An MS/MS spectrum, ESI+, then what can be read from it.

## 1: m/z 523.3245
57.0703: 6 C4H9+; 67.0545: 8 C5H7+; 69.0702: 16 C5H9+; 71.0858: 6 C5H11+; 81.0700: 10 C6H9+; 89.0597: 10; 93.0700: 5 C7H9+; 95.0855: 15 C7H11+; 109.1011: 9 C8H13+; 121.1012: 6 C9H13+; 123.1168: 5 C9H15+; 133.0860: 5; 139.1116: 6 C9H15O+; 343.2607: 13 C21H36NaO2+; 403.2818: 48 C23H40NaO4+; 463.3025: 50 C25H44NaO6+ (loss of C2H4O2); 464.3064: 6; 523.3238: 100 precursor
Call: Ion C27H48NaO8+, likely [M+Na]+ of C27H48O8; structure open. Estimated probability 0.99. Retention 7.5 min.

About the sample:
Source: Homo sapiens
Mass spectrometer: Q Exactive
Study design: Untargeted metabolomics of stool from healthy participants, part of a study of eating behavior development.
Material: stool
Clinical group: healthy
Extract: ethanol-water (9:1)
Method: C18 RP-UHPLC, Q Exactive, positive mode
Dataset: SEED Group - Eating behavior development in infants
